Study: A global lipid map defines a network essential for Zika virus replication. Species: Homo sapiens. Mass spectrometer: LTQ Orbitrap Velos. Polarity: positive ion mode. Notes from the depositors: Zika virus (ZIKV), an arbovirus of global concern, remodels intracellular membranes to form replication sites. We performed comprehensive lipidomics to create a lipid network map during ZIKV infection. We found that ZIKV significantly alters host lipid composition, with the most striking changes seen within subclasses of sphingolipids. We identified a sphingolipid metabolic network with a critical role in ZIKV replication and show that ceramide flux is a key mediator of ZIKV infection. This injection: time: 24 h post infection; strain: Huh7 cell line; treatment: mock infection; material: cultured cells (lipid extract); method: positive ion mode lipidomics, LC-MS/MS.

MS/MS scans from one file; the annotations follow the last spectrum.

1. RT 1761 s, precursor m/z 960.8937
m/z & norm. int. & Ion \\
547.498 & 9 &  \\
549.501 & 18 &  \\
575.544 & 51 &  \\
577.540 & 28 &  \\
603.588 & 19 &  \\
605.595 & 7 &  \\
631.611 & 5 &  \\
633.652 & 7 & C43H85O2+ \\
635.672 & 6 & C43H87O2+ \\
659.673 & 14 &  \\
661.670 & 100 &  \\
663.699 & 20 & C45H91O2+ \\
687.690 & 42 &  \\
689.680 & 98 & C46H89O3+ \\
715.789 & 5 &  \\
925.833 & 9 &  \\
943.843 & 47 &  \\
2. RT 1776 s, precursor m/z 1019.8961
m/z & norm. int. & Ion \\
95.085 & 1 & C7H11+ \\
97.101 & 1 &  \\
109.101 & 1 & C8H13+ \\
121.101 & 1 &  \\
265.253 & 2 & C18H33O+ \\
377.378 & 1 & C26H49O+ \\
603.535 & 7 &  \\
604.538 & 2 &  \\
625.517 & 10 &  \\
626.520 & 2 &  \\
631.564 & 1 &  \\
653.546 & 1 & C41H74NaO4+ \\
687.628 & 1 &  \\
709.612 & 1 &  \\
715.660 & 12 &  \\
716.663 & 3 &  \\
737.642 & 15 &  \\
738.645 & 4 &  \\
1019.897 & 100 & precursor \\
3. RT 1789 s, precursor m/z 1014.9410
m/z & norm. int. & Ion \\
93.070 & 4 & C7H9+ \\
95.085 & 24 & C7H11+ \\
97.101 & 13 & C7H13+ \\
109.101 & 18 & C8H13+ \\
111.117 & 9 & C8H15+ \\
121.101 & 11 & C9H13+ \\
123.117 & 10 & C9H15+ \\
135.117 & 12 & C10H15+ \\
137.133 & 5 & C10H17+ \\
149.132 & 6 & C11H17+ \\
151.148 & 5 & C11H19+ \\
247.242 & 5 & C18H31+ \\
263.238 & 4 &  \\
265.252 & 21 & C18H33O+ \\
339.288 & 7 & C21H39O3+ \\
377.378 & 5 & C26H49O+ \\
453.435 & 4 &  \\
575.500 & 5 &  \\
601.519 & 51 & C39H69O4+ \\
603.534 & 36 & C39H71O4+ \\
629.550 & 24 & C41H73O4+ \\
631.560 & 6 &  \\
689.644 & 40 & C45H85O4+ \\
713.648 & 7 & C47H85O4+ \\
715.660 & 100 & C47H87O4+ \\
717.675 & 50 & C47H89O4+ \\
741.683 & 8 &  \\
743.693 & 10 & C49H91O4+ \\
4. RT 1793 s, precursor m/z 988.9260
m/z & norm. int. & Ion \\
575.524 & 43 & C34H71O6+ \\
577.526 & 12 &  \\
603.533 & 39 & C39H71O4+ \\
605.609 & 4 &  \\
663.635 & 13 &  \\
687.698 & 7 & C47H91O2+ \\
689.668 & 100 &  \\
691.710 & 27 &  \\
715.681 & 22 & C44H91O6+ \\
717.678 & 60 & C47H89O4+ \\
971.921 & 18 & C63H121NO5+• \\
5. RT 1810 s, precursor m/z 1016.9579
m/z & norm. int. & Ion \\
95.085 & 12 & C7H11+ \\
97.101 & 9 & C7H13+ \\
109.101 & 10 & C8H13+ \\
111.117 & 6 & C8H15+ \\
121.101 & 5 & C9H13+ \\
123.117 & 7 & C9H15+ \\
135.117 & 6 & C10H15+ \\
149.133 & 4 &  \\
247.242 & 5 & C18H31+ \\
265.252 & 15 & C18H33O+ \\
377.378 & 7 & C26H49O+ \\
577.518 & 10 & C37H69O4+ \\
603.534 & 30 & C39H71O4+ \\
605.550 & 36 & C39H73O4+ \\
631.564 & 6 & C41H75O4+ \\
689.642 & 12 & C45H85O4+ \\
715.659 & 23 & C47H87O4+ \\
717.675 & 100 & C47H89O4+ \\
743.691 & 12 & C49H91O4+ \\
6. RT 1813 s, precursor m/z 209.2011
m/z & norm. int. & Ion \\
100.112 & 10 & C6H14N+ \\
139.123 & 7 & C8H15N2+ \\
152.144 & 1 & C10H18N+ \\
153.139 & 2 & C9H17N2+ \\
166.159 & 1 & C11H20N+ \\
167.155 & 1 & C10H19N2+ \\
182.191 & 8 & C12H24N+ \\
209.202 & 100 & precursor \\

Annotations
1 (960.8937): The ion is C61H118NO6+.
2 (1019.8961): Ion C65H120NaO6+, likely [M+Na]+ of C65H120O6; structure open. Likely class: Glycerolipids.
3 (1014.9410): triacylglycerol; TG 62:3; C65H120O6; [M+NH4]+.
4 (988.9260): The ion is C63H122NO6+. Likely class: Glycerolipids.
5 (1016.9579): Level 3: TG 62:2 | C65H122O6 | [M+NH4]+.
6 (209.2011): Ion C13H25N2+, likely [M+H]+ of C13H24N2; structure open.
